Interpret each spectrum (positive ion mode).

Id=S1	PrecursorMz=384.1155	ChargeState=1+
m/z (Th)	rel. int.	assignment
368.1134	54
295.0892	44
253.1091	51
253.0753	45
252.0729	999	C9H10N5O4+
235.0742	81
235.0437	44
234.0597	174
206.0662	60
193.0464	50
192.0504	89
189.0607	74
188.0578	158	C8H6N5O+
181.0663	43
163.0730	49
162.0799	339
154.0223	44
148.0629	57	C6H6N5+
137.9738	54
137.0499	59
136.0638	146
99.0061	44
END
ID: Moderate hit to S-N6-succinyladenosine, O=C(O)CC(Nc1ncnc2c1ncn2C1OC(CO)C(O)C1O)C(=O)O; C14H17N5O8 as [M+H]+. The formula is firmer than the structure. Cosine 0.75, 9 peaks. Retention 0.6 min.

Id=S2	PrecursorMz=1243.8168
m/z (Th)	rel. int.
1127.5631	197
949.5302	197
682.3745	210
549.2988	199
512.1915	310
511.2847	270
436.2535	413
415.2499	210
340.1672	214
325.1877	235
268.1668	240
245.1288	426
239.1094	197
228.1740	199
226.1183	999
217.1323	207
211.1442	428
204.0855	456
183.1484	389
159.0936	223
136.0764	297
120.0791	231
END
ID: Unknown. Retention 5.0 min.

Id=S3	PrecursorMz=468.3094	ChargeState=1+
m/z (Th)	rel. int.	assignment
422.9049	91
414.8738	89
369.1998	83
367.1907	84	C16H32O7P+
333.8646	88
285.2571	107	C21H33+
267.0887	89
249.0174	87
240.0836	84
213.0235	87
203.1031	77
186.0810	80
185.0751	117
184.1212	101
184.0738	999	C5H15NO4P+
180.9565	84
154.9759	84	C2H4O6P+
134.1663	80
124.9986	113	C2H6O4P+
105.1083	84
104.1096	182
86.0955	85	C5H12N+
END
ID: The ion is C22H47NO7P+. Class: Glycerophospholipids. Confidence 0.98. Retention 6.0 min.

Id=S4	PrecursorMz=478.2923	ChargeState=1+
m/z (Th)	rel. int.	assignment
432.2238	77
338.2767	113
337.3137	96	C22H41O2+
337.2746	999	C21H37O3+
306.2787	96	C20H36NO+
263.2417	127
179.1803	77	C13H23+
179.1377	70
175.1485	72	C13H19+
165.1658	114	C12H21+
153.1286	74	C10H17O+
149.1351	119
141.9578	77
139.1111	69	C9H15O+
134.1044	81
119.0527	82
109.0986	96
98.9825	92
97.0968	68
95.0859	88	C7H11+
93.0706	72	C7H9+
91.0551	91	C7H7+
END
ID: Level 3: LPE 18:2 | C23H44NO7P | [M+H]+. Retention 6.2 min.

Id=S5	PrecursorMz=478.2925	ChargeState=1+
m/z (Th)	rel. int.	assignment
478.2945	57	C23H45NO7P+ (precursor)
339.2795	67
338.2763	184
337.3270	60
337.2743	999	C21H37O3+
307.2802	68
306.2786	253	C20H36NO+
298.8555	55
264.9524	54
182.1299	55
179.1828	55
162.1396	61
151.1136	61	C10H15O+
137.1330	73	C10H17+
129.0762	55
123.1177	92	C9H15+
111.1144	138
109.1004	66	C8H13+
105.0697	62	C8H9+
95.0866	81	C7H11+
91.0530	68	C7H7+
83.0845	65	C6H11+
END
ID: LPE 18:2, C23H44NO7P, [M+H]+; lysophosphatidylethanolamine by its class-specific fragments. Retention 6.3 min.

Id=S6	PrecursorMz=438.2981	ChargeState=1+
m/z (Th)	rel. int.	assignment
438.2964	133	C21H45NO6P+ (precursor)
420.2856	86	C21H43NO5P+
364.2601	115	C18H39NO4P+
285.2999	41
284.2950	324	C18H38NO+
268.2911	20
267.2881	201
266.2848	999	C18H36N+
155.0113	74	C3H8O5P+
98.9836	52	H4O4P+
84.0806	37	C5H10N+
END
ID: Tentative: LPE O-16:1 (C21H44NO6P, [M+H]+). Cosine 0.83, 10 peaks. Retention 6.7 min.

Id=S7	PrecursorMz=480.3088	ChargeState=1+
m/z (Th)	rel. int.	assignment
422.2185	94
421.2055	432
341.8562	91
340.2945	305
339.2880	999	C21H39O3+
309.3084	108
309.2036	85
308.2928	169	C20H38NO+
265.2529	131	C18H33O+
246.8864	110
217.0965	87
210.9199	84
205.2014	94
198.9633	91
194.0063	98
182.0659	95
135.1158	106	C10H15+
124.9388	87
124.0153	115	C2H7NO3P+
111.1144	108
98.9851	162	H4O4P+
83.0864	87	C6H11+
END
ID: [M+H]+ of LPE 18:1, C23H46NO7P (rule-based lipid annotation). Double-bond position and branching are not determined. Retention 6.7 min.

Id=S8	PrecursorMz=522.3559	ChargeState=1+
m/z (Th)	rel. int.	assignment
522.3531	123	C26H53NO7P+ (precursor)
504.3470	29
339.2896	48	C21H39O3+
258.1108	27
185.0768	61
184.0736	999	C5H15NO4P+
124.9999	89	C2H6O4P+
104.1069	200	C5H14NO+
86.0959	26
END
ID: LPC 18:1, C26H52NO7P, [M+H]+; lysophosphatidylcholine by its class-specific fragments. Retention 6.7 min.

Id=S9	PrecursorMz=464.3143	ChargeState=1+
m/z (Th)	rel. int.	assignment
464.3118	81	C23H47NO6P+ (precursor)
447.3068	26
446.3048	44	C23H45NO5P+
390.2769	54	C20H41NO4P+
311.3155	114
310.3105	373	C20H40NO+
294.3063	27
293.3038	206
292.3005	999	C20H38N+
166.1602	23
155.0104	63	C3H8O5P+
142.0273	29
98.9838	100	H4O4P+
95.0849	32
84.0806	35
END
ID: C23H47NO6P+; most likely C23H46NO6P as [M+H]+. No structure assigned. Class: Glycerophospholipids. Confidence 0.97. Retention 6.8 min.
Structure candidates for C23H46NO6P [M+H]+, most likely first: CCCCCC=CCC=CCCCCCCCCNCCOP(=O)(O)OCC(O)CO (in silico): 0.14 | something else: 0.86

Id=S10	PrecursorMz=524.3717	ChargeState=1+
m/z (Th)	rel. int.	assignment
524.3706	189	C26H55NO7P+ (precursor)
507.3665	23
506.3626	63	C26H53NO6P+
418.8071	21
341.3052	102	C21H41O3+
301.1444	32
223.0530	24
189.0898	24
185.0759	64
184.0733	999	C5H15NO4P+
181.0236	29
124.9995	38
104.1075	204	C5H14NO+
86.0963	63	C5H12N+
END
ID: [M+H]+ of LPC 18:0, C26H54NO7P (rule-based lipid annotation). The spectrum gives chain length, not branching or attachment site. Retention 7.1 min.

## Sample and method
Source: Homo sapiens
Instrument: maXis
This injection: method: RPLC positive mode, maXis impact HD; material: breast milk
Dataset: human breast milk metabolomics (positive mode)
Keywords: breast milk, prenatal, drugs
Repository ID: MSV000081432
